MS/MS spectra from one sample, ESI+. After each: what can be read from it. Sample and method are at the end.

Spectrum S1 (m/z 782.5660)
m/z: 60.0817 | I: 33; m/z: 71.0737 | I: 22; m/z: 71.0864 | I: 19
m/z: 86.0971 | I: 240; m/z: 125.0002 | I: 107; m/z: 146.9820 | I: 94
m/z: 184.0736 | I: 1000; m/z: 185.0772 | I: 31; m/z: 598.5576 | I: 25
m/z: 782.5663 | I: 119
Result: The ion is C42H82NNaO8P+. Likely class: Glycerophospholipids. Elutes at 13.8 min.
Peak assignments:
  782.5663 C42H82NNaO8P+ precursor
  146.9820 C2H5NaO4P+
  86.0971 C5H12N+

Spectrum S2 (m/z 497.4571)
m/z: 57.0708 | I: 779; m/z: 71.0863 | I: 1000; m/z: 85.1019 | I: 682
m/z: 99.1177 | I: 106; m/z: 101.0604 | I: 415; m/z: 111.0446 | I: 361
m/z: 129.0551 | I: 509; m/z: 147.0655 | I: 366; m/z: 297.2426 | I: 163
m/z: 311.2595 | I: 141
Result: The ion is C31H61O4+. Likely class: Fatty Acyls. Elutes at 14.0 min.
Peak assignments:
  311.2595 C19H35O3+
  297.2426 C18H33O3+
  147.0655 C6H11O4+
  129.0551 C6H9O3+
  111.0446 C6H7O2+
  101.0604 C5H9O2+
  99.1177 C7H15+
  85.1019 C6H13+
  71.0863 C5H11+
  57.0708 C4H9+

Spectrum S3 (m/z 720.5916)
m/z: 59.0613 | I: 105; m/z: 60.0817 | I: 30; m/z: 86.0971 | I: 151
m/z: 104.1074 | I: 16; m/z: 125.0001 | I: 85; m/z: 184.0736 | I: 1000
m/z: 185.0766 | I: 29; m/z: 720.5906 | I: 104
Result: Level 3: PC O-32:0 | C40H82NO7P | [M+H]+. Elutes at 13.7 min.
Peak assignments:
  720.5906 C40H83NO7P+ precursor
  125.0001 C2H6O4P+
  86.0971 C5H12N+

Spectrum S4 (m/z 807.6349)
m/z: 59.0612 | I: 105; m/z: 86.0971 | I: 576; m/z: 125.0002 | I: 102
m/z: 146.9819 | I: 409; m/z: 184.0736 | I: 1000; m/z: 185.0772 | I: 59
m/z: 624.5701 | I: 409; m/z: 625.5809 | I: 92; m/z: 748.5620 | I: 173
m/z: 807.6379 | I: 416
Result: The ion is C45H89N2NaO6P+. Likely class: Sphingolipids. Elutes at 13.8 min.
Peak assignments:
  807.6379 C45H89N2NaO6P+ precursor
  748.5620 C42H80NNaO6P+
  86.0971 C5H12N+
  59.0612 C2H7N2+

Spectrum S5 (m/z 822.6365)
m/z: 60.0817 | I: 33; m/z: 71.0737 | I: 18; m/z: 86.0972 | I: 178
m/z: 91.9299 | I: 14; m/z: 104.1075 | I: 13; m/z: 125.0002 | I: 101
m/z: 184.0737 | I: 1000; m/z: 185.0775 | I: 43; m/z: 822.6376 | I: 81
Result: ether phosphatidylcholine; PC O-40:5; C48H88NO7P; [M+H]+. Elutes at 13.5 min.
Peak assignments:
  822.6376 C48H89NO7P+ precursor
  125.0002 C2H6O4P+
  86.0972 C5H12N+

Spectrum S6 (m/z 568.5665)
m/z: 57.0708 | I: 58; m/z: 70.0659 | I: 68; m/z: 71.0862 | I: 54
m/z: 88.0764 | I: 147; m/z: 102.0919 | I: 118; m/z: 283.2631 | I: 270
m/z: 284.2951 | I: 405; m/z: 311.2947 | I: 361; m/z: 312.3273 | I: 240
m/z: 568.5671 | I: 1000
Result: The ion is C36H74NO3+. Elutes at 13.8 min.
Peak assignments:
  568.5671 C36H74NO3+ precursor
  312.3273 C20H42NO+
  311.2947 C20H39O2+
  284.2951 C18H38NO+
  283.2631 C18H35O2+
  71.0862 C5H11+
  57.0708 C4H9+

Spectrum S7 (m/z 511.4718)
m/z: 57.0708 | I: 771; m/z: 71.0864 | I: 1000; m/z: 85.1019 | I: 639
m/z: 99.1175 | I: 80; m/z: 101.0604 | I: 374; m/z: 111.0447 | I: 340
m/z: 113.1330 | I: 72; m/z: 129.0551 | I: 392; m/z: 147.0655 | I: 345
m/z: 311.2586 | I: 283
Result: The ion is C32H63O4+. Elutes at 13.6 min.
Peak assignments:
  311.2586 C19H35O3+
  147.0655 C6H11O4+
  129.0551 C6H9O3+
  113.1330 C8H17+
  111.0447 C6H7O2+
  101.0604 C5H9O2+
  99.1175 C7H15+
  85.1019 C6H13+
  71.0864 C5H11+
  57.0708 C4H9+

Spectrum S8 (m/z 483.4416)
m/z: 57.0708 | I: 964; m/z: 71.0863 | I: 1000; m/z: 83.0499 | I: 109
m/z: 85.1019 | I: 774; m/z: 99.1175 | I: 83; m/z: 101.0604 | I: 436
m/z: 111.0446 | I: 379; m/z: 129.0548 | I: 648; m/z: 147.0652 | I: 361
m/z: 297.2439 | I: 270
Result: C30H59O4+; most likely C30H58O4 as [M+H]+. No structure assigned. Likely class: Fatty Acyls. Elutes at 13.8 min.
Peak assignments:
  297.2439 C18H33O3+
  147.0652 C6H11O4+
  129.0548 C6H9O3+
  111.0446 C6H7O2+
  101.0604 C5H9O2+
  99.1175 C7H15+
  85.1019 C6H13+
  83.0499 C5H7O+
  71.0863 C5H11+
  57.0708 C4H9+
Possible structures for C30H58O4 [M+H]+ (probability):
  bis(10-methylundecyl) hexanedioate, CC(C)CCCCCCCCCOC(=O)CCCCC(=O)OCCCCCCCCCC(C)C 0.24
  didodecyl hexanedioate, CCCCCCCCCCCCOC(=O)CCCCC(=O)OCCCCCCCCCCCC 0.09
  bis(2-ethyldecyl) hexanedioate, CCCCCCCCC(CC)COC(=O)CCCCC(=O)OCC(CC)CCCCCCCC 0.05
  bis(2-butyloctyl) hexanedioate, CCCCCCC(CCCC)COC(=O)CCCCC(=O)OCC(CCCC)CCCCCC 0.04
  something else 0.58

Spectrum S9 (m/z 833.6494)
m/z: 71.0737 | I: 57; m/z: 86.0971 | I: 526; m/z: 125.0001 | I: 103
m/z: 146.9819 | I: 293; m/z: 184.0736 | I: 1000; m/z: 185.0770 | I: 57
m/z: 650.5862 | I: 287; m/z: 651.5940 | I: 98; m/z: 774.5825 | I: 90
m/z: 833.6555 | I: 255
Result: The ion is C47H91N2NaO6P+. Likely class: Sphingolipids. Elutes at 13.7 min.
Peak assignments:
  833.6555 C47H91N2NaO6P+ precursor
  774.5825 C44H82NNaO6P+
  86.0971 C5H12N+

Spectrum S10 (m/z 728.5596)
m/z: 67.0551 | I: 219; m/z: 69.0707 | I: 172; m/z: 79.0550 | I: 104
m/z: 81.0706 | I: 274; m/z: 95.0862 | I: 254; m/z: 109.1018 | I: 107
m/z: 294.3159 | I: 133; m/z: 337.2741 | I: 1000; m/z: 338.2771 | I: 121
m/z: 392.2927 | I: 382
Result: The ion is C41H79NO7P+. Likely class: Glycerophospholipids. Elutes at 13.6 min.
Peak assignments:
  392.2927 C20H43NO4P+
  337.2741 C21H37O3+
  294.3159 C20H40N+
  109.1018 C8H13+
  95.0862 C7H11+
  81.0706 C6H9+
  79.0550 C6H7+
  69.0707 C5H9+
  67.0551 C5H7+

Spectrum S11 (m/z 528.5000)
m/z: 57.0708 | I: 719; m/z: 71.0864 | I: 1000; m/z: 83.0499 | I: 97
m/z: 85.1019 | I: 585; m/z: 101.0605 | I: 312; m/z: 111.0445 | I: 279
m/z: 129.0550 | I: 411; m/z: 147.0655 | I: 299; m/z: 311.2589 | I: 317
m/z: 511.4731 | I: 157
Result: C32H66NO4+; most likely C32H62O4 as [M+NH4]+. No structure assigned. Likely class: Fatty Acyls. Elutes at 13.6 min.
Peak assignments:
  511.4731 C32H63O4+
  147.0655 C6H11O4+
  129.0550 C6H9O3+
  111.0445 C6H7O2+
  101.0605 C5H9O2+
  85.1019 C6H13+
  83.0499 C5H7O+
  71.0864 C5H11+
  57.0708 C4H9+
Possible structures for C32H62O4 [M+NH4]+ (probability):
  bis(11-methyldodecyl) hexanedioate, CC(C)CCCCCCCCCCOC(=O)CCCCC(=O)OCCCCCCCCCCC(C)C 0.23
  ditridecyl hexanedioate, CCCCCCCCCCCCCOC(=O)CCCCC(=O)OCCCCCCCCCCCCC 0.06
  bis(3-butylnonyl) hexanedioate, CCCCCCC(CCCC)CCOC(=O)CCCCC(=O)OCCC(CCCC)CCCCCC 0.05
  something else 0.66

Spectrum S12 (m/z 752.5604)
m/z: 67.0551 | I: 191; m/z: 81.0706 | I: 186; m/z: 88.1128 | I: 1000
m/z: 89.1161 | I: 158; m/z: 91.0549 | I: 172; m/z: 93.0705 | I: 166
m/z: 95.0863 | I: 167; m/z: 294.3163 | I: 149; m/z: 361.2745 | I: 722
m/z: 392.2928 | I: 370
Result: The ion is C43H79NO7P+. Likely class: Glycerophospholipids. Elutes at 13.7 min.
Peak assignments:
  392.2928 C20H43NO4P+
  361.2745 C23H37O3+
  294.3163 C20H40N+
  95.0863 C7H11+
  93.0705 C7H9+
  91.0549 C7H7+
  88.1128 C5H14N+
  81.0706 C6H9+
  67.0551 C5H7+

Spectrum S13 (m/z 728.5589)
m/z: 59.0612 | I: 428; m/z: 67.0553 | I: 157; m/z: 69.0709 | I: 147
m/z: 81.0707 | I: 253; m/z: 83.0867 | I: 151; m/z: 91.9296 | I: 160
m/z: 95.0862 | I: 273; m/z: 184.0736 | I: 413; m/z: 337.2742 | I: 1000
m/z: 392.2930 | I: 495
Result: C41H79NO7P+; most likely C41H78NO7P as [M+H]+. No structure assigned. Likely class: Glycerophospholipids. Elutes at 13.8 min.
Peak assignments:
  392.2930 C20H43NO4P+
  337.2742 C21H37O3+
  95.0862 C7H11+
  83.0867 C6H11+
  81.0707 C6H9+
  69.0709 C5H9+
  67.0553 C5H7+

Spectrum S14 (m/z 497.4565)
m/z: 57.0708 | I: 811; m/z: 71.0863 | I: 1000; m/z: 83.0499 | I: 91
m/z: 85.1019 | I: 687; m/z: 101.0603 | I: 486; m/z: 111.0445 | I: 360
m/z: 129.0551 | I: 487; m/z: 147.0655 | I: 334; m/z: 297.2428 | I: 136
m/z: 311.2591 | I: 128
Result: The ion is C31H61O4+. Likely class: Fatty Acyls. Elutes at 13.8 min.
Peak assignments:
  311.2591 C19H35O3+
  297.2428 C18H33O3+
  147.0655 C6H11O4+
  129.0551 C6H9O3+
  111.0445 C6H7O2+
  101.0603 C5H9O2+
  85.1019 C6H13+
  83.0499 C5H7O+
  71.0863 C5H11+
  57.0708 C4H9+

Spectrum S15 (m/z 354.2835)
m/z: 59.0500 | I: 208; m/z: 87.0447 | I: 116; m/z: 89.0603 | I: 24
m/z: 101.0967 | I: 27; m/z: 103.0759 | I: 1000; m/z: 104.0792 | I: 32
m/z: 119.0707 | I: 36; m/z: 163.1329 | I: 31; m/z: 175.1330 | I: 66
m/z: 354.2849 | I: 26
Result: C17H40NO6+; most likely C17H36O6 as [M+NH4]+. No structure assigned. Likely class: Organooxygen compounds. Elutes at 13.8 min.
Peak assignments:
  354.2849 C17H40NO6+ precursor
  175.1330 C9H19O3+
  103.0759 C5H11O2+
  87.0447 C4H7O2+
  59.0500 C3H7O+
Possible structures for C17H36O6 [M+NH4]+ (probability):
  CCCCOCCOCCOCOCCOCCOCCCC 0.42
  something else 0.58

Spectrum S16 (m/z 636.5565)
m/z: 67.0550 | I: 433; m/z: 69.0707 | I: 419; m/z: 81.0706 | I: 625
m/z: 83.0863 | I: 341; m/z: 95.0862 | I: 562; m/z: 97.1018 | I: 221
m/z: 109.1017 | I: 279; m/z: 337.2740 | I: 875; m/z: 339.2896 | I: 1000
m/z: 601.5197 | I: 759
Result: Fragments are those of a diacylglycerol. Mass fits DG 18:1_18:2, C39H70O5, as [M+NH4]+. Elutes at 13.6 min.
Peak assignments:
  601.5197 C39H69O4+
  339.2896 C21H39O3+
  337.2740 C21H37O3+
  109.1017 C8H13+
  97.1018 C7H13+
  95.0862 C7H11+
  83.0863 C6H11+
  81.0706 C6H9+
  69.0707 C5H9+
  67.0550 C5H7+

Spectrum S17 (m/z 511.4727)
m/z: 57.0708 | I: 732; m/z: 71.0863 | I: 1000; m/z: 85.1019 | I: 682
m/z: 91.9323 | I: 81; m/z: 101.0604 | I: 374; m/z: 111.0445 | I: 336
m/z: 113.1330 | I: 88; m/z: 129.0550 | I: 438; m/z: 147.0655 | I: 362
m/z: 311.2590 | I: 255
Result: The ion is C32H63O4+. Likely class: Fatty Acyls. Elutes at 13.9 min.
Peak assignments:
  311.2590 C19H35O3+
  147.0655 C6H11O4+
  129.0550 C6H9O3+
  113.1330 C8H17+
  111.0445 C6H7O2+
  101.0604 C5H9O2+
  85.1019 C6H13+
  71.0863 C5H11+
  57.0708 C4H9+

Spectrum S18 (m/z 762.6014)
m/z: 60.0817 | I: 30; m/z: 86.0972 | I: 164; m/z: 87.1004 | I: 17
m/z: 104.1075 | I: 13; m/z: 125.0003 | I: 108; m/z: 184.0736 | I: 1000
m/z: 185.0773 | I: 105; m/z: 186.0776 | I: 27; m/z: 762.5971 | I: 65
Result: PC 34:0, C42H84NO8P, [M+H]+; phosphatidylcholine by its class-specific fragments. Elutes at 13.9 min.
Peak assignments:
  762.5971 C42H85NO8P+ precursor
  125.0003 C2H6O4P+
  86.0972 C5H12N+

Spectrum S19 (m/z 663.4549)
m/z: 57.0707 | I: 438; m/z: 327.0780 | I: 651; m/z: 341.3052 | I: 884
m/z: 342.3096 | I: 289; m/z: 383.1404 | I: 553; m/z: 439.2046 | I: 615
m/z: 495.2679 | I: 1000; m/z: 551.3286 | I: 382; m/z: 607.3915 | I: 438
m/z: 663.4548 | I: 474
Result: C42H64O4P+; most likely C42H63O4P as [M+H]+. No structure assigned. Likely class: Organic phosphoric acids and derivatives. Elutes at 14.0 min.
Peak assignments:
  663.4548 C42H64O4P+ precursor
  607.3915 C38H56O4P+
  551.3286 C34H48O4P+
  495.2679 C30H40O4P+
  439.2046 C26H32O4P+
  383.1404 C22H24O4P+
  327.0780 C18H16O4P+
  57.0707 C4H9+
Possible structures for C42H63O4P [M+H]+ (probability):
  Tris(2,4-di-tert-butylphenyl)phosphate, CC(C)(C)c1ccc(OP(=O)(Oc2ccc(C(C)(C)C)cc2C(C)(C)C)Oc2ccc(C(C)(C)C)cc2C(C)(C)C)c(C(C)(C)C)c1 0.30
  CC(C)(C)c1cc(OP(=O)(Oc2ccc(C(C)(C)C)cc2C(C)(C)C)Oc2ccc(C(C)(C)C)cc2C(C)(C)C)cc(C(C)(C)C)c1 0.08
  tris(3,4-ditert-butylphenyl) phosphate, CC(C)(C)c1ccc(OP(=O)(Oc2ccc(C(C)(C)C)c(C(C)(C)C)c2)Oc2ccc(C(C)(C)C)c(C(C)(C)C)c2)cc1C(C)(C)C 0.07
  tris(3,5-ditert-butylphenyl) phosphate, CC(C)(C)c1cc(OP(=O)(Oc2cc(C(C)(C)C)cc(C(C)(C)C)c2)Oc2cc(C(C)(C)C)cc(C(C)(C)C)c2)cc(C(C)(C)C)c1 0.07
  something else 0.48

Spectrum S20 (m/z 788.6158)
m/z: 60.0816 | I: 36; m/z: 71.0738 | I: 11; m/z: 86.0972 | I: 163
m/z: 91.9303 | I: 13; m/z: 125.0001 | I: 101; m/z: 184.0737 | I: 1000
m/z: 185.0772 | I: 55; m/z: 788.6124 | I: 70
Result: Lipid: PC 36:1 (C44H86NO8P, [M+H]+). Elutes at 14.0 min.
Peak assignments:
  788.6124 C44H87NO8P+ precursor
  125.0001 C2H6O4P+
  86.0972 C5H12N+

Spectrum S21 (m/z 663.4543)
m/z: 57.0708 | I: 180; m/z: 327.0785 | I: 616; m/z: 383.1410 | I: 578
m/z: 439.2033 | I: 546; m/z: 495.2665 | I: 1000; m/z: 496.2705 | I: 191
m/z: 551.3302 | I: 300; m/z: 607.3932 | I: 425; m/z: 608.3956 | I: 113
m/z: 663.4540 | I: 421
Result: Formula C42H63O4P, ion [M+H]+. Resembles Tris(2,4-di-tert-butylphenyl)phosphate (CC(C)(C)c1ccc(OP(=O)(Oc2ccc(C(C)(C)C)cc2C(C)(C)C)Oc2ccc(C(C)(C)C)cc2C(C)(C)C)c(C(C)(C)C)c1) but not peak for peak; possibly an isomer. (Organic acids and derivatives / Organic phosphoric acids and derivatives). Elutes at 13.8 min.
Peak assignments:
  663.4540 C42H64O4P+ precursor
  607.3932 C38H56O4P+
  551.3302 C34H48O4P+
  495.2665 C30H40O4P+
  439.2033 C26H32O4P+
  383.1410 C22H24O4P+
  327.0785 C18H16O4P+

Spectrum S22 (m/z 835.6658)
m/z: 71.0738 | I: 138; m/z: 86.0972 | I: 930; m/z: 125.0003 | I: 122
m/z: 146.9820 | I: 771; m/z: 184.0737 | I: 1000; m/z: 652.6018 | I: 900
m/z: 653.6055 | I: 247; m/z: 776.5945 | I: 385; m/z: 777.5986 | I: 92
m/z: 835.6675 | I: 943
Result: The ion is C47H93N2NaO6P+. Likely class: Sphingolipids. Elutes at 14.0 min.
Peak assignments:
  835.6675 C47H93N2NaO6P+ precursor
  776.5945 C44H84NNaO6P+
  86.0972 C5H12N+

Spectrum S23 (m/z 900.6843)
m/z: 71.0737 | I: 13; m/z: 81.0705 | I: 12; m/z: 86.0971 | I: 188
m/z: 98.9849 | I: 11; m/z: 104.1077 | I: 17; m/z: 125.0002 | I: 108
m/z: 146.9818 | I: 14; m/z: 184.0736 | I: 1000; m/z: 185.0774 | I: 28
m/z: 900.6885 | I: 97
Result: The ion is C54H95NO7P+. Likely class: Glycerophospholipids. Elutes at 14.0 min.
Peak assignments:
  900.6885 C54H95NO7P+ precursor
  125.0002 C2H6O4P+
  86.0971 C5H12N+

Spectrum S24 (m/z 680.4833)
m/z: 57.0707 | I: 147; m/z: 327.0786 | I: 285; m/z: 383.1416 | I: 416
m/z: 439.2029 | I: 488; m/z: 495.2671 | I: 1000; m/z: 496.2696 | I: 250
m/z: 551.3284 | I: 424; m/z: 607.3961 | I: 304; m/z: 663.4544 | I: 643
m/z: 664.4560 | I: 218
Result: The ion is C42H67NO4P+. Likely class: Organic phosphoric acids and derivatives. Elutes at 13.6 min.
Peak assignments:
  663.4544 C42H64O4P+
  607.3961 C38H56O4P+
  551.3284 C34H48O4P+
  495.2671 C30H40O4P+
  439.2029 C26H32O4P+
  383.1416 C22H24O4P+
  327.0786 C18H16O4P+
  57.0707 C4H9+

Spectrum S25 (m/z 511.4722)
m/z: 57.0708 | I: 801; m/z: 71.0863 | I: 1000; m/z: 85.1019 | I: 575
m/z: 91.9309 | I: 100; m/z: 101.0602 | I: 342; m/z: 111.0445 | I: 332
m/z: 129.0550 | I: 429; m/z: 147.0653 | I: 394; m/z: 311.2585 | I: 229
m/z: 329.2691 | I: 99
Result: The ion is C32H63O4+. Likely class: Fatty Acyls. Elutes at 13.7 min.
Peak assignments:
  329.2691 C19H37O4+
  311.2585 C19H35O3+
  147.0653 C6H11O4+
  129.0550 C6H9O3+
  111.0445 C6H7O2+
  101.0602 C5H9O2+
  85.1019 C6H13+
  71.0863 C5H11+
  57.0708 C4H9+

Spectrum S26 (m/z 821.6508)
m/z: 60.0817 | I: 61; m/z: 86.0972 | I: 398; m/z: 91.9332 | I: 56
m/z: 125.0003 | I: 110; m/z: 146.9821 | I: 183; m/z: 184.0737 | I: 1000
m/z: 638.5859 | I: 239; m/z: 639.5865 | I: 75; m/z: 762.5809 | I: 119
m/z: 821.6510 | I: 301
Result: The ion is C46H91N2NaO6P+. Likely class: Sphingolipids. Elutes at 14.0 min.
Peak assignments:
  821.6510 C46H91N2NaO6P+ precursor
  762.5809 C43H82NNaO6P+
  86.0972 C5H12N+
  60.0817 C3H10N+

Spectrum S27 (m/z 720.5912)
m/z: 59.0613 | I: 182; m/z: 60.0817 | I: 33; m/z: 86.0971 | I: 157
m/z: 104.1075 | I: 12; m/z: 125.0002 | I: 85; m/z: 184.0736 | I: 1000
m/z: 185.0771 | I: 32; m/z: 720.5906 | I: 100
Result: [M+H]+ of PC O-32:0, C40H82NO7P (rule-based lipid annotation). Elutes at 14.0 min.
Peak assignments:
  720.5906 C40H83NO7P+ precursor
  125.0002 C2H6O4P+
  86.0971 C5H12N+

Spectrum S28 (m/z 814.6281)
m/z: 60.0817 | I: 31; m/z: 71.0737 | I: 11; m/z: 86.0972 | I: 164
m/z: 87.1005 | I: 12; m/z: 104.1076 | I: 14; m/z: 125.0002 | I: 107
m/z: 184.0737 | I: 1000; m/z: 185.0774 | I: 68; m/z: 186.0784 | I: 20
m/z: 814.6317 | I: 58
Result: Lipid: PC 38:2 (C46H88NO8P, [M+H]+). Elutes at 13.9 min.
Peak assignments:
  814.6317 C46H89NO8P+ precursor
  125.0002 C2H6O4P+
  86.0972 C5H12N+

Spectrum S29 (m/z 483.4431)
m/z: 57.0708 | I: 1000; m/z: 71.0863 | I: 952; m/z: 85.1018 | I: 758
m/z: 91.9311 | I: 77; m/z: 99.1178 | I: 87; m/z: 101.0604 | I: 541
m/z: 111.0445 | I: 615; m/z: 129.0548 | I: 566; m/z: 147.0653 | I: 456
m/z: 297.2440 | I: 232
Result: C30H59O4+; most likely C30H58O4 as [M+H]+. No structure assigned. Likely class: Fatty Acyls. Elutes at 13.6 min.
Peak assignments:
  297.2440 C18H33O3+
  147.0653 C6H11O4+
  129.0548 C6H9O3+
  111.0445 C6H7O2+
  101.0604 C5H9O2+
  99.1178 C7H15+
  85.1018 C6H13+
  71.0863 C5H11+
  57.0708 C4H9+
Possible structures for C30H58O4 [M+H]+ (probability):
  bis(10-methylundecyl) hexanedioate, CC(C)CCCCCCCCCOC(=O)CCCCC(=O)OCCCCCCCCCC(C)C 0.24
  didodecyl hexanedioate, CCCCCCCCCCCCOC(=O)CCCCC(=O)OCCCCCCCCCCCC 0.09
  bis(2-ethyldecyl) hexanedioate, CCCCCCCCC(CC)COC(=O)CCCCC(=O)OCC(CC)CCCCCCCC 0.05
  bis(2-butyloctyl) hexanedioate, CCCCCCC(CCCC)COC(=O)CCCCC(=O)OCC(CCCC)CCCCCC 0.04
  something else 0.58

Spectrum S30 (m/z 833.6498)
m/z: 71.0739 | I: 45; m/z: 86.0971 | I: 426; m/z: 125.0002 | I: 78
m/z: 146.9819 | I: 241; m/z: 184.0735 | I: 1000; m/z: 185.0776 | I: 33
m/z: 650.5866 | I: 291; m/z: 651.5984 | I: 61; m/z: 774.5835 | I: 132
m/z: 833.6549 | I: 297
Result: The ion is C47H91N2NaO6P+. Likely class: Sphingolipids. Elutes at 13.6 min.
Peak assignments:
  833.6549 C47H91N2NaO6P+ precursor
  774.5835 C44H82NNaO6P+
  86.0971 C5H12N+

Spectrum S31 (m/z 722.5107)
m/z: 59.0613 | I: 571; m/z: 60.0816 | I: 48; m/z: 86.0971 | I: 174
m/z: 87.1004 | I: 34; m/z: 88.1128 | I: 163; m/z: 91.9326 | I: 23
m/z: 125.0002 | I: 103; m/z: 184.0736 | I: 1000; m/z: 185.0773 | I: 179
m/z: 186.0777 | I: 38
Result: Level 4: C41H73NO7P+. Elutes at 13.7 min.
Peak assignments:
  125.0002 C2H6O4P+
  88.1128 C5H14N+
  86.0971 C5H12N+
  60.0816 C3H10N+

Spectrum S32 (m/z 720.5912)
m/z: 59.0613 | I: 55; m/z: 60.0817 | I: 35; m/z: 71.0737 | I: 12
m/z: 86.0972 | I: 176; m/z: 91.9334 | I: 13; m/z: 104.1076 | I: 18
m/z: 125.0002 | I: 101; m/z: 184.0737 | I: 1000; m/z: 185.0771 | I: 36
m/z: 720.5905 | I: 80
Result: Lipid: PC O-32:0 (C40H82NO7P, [M+H]+). Elutes at 13.6 min.
Peak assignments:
  720.5905 C40H83NO7P+ precursor
  125.0002 C2H6O4P+
  86.0972 C5H12N+

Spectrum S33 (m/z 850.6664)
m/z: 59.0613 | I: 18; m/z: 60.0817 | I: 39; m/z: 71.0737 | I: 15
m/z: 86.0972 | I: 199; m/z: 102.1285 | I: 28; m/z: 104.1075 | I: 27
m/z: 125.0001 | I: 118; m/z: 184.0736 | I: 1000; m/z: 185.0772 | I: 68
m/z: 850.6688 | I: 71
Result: ether phosphatidylcholine; PC O-42:5; C50H92NO7P; [M+H]+. Elutes at 13.9 min.
Peak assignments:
  850.6688 C50H93NO7P+ precursor
  125.0001 C2H6O4P+
  86.0972 C5H12N+

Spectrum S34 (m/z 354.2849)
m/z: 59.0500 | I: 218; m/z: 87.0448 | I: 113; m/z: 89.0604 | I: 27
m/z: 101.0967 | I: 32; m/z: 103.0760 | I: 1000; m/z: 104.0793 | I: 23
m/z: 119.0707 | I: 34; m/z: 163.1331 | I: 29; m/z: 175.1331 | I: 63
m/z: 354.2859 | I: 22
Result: C17H40NO6+; most likely C17H36O6 as [M+NH4]+. No structure assigned. Likely class: Organooxygen compounds. Elutes at 13.6 min.
Peak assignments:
  354.2859 C17H40NO6+ precursor
  175.1331 C9H19O3+
  103.0760 C5H11O2+
  87.0448 C4H7O2+
  59.0500 C3H7O+
Possible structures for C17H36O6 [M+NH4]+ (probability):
  CCCCOCCOCCOCOCCOCCOCCCC 0.42
  something else 0.58

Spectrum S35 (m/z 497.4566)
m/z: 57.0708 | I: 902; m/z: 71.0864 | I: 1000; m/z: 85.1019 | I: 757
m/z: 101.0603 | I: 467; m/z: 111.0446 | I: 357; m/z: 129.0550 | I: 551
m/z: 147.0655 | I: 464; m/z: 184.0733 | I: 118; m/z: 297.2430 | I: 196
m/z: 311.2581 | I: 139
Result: The ion is C31H61O4+. Likely class: Fatty Acyls. Elutes at 13.7 min.
Peak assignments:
  311.2581 C19H35O3+
  297.2430 C18H33O3+
  147.0655 C6H11O4+
  129.0550 C6H9O3+
  111.0446 C6H7O2+
  101.0603 C5H9O2+
  85.1019 C6H13+
  71.0864 C5H11+
  57.0708 C4H9+

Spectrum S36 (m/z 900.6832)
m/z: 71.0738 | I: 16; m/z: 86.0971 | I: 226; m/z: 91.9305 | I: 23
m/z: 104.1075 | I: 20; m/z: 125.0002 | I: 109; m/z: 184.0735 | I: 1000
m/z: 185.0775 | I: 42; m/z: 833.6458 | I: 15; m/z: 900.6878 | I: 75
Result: The ion is C54H95NO7P+. Likely class: Glycerophospholipids. Elutes at 13.8 min.
Peak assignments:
  900.6878 C54H95NO7P+ precursor
  125.0002 C2H6O4P+
  86.0971 C5H12N+

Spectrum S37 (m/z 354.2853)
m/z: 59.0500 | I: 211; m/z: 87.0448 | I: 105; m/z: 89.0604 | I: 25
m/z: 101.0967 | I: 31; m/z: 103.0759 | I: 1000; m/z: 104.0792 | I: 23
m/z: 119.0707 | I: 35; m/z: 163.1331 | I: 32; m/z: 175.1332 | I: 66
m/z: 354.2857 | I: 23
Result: C17H40NO6+; most likely C17H36O6 as [M+NH4]+. No structure assigned. Likely class: Organooxygen compounds. Elutes at 13.9 min.
Peak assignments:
  354.2857 C17H40NO6+ precursor
  175.1332 C9H19O3+
  103.0759 C5H11O2+
  87.0448 C4H7O2+
  59.0500 C3H7O+
Possible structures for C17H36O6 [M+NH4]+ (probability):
  CCCCOCCOCCOCOCCOCCOCCCC 0.42
  something else 0.58

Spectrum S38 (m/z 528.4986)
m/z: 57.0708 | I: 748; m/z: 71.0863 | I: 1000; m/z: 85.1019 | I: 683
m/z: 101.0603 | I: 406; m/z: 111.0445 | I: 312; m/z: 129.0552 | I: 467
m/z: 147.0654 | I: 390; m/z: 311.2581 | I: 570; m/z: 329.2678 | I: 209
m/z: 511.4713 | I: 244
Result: C32H66NO4+; most likely C32H62O4 as [M+NH4]+. No structure assigned. Elutes at 13.8 min.
Peak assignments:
  511.4713 C32H63O4+
  329.2678 C19H37O4+
  147.0654 C6H11O4+
  129.0552 C6H9O3+
  111.0445 C6H7O2+
  101.0603 C5H9O2+
  85.1019 C6H13+
  71.0863 C5H11+
  57.0708 C4H9+
Possible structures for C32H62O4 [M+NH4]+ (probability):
  bis(11-methyldodecyl) hexanedioate, CC(C)CCCCCCCCCCOC(=O)CCCCC(=O)OCCCCCCCCCCC(C)C 0.23
  ditridecyl hexanedioate, CCCCCCCCCCCCCOC(=O)CCCCC(=O)OCCCCCCCCCCCCC 0.06
  bis(3-butylnonyl) hexanedioate, CCCCCCC(CCCC)CCOC(=O)CCCCC(=O)OCCC(CCCC)CCCCCC 0.05
  something else 0.66

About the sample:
Organism or sample type: Homo sapiens
Instrument: Q-Exactive
Preparation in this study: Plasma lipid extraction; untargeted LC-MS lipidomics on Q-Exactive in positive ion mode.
Method: positive mode LC-MS, Q-Exactive
Material: plasma
Clinical group: early-stage lung cancer
Project: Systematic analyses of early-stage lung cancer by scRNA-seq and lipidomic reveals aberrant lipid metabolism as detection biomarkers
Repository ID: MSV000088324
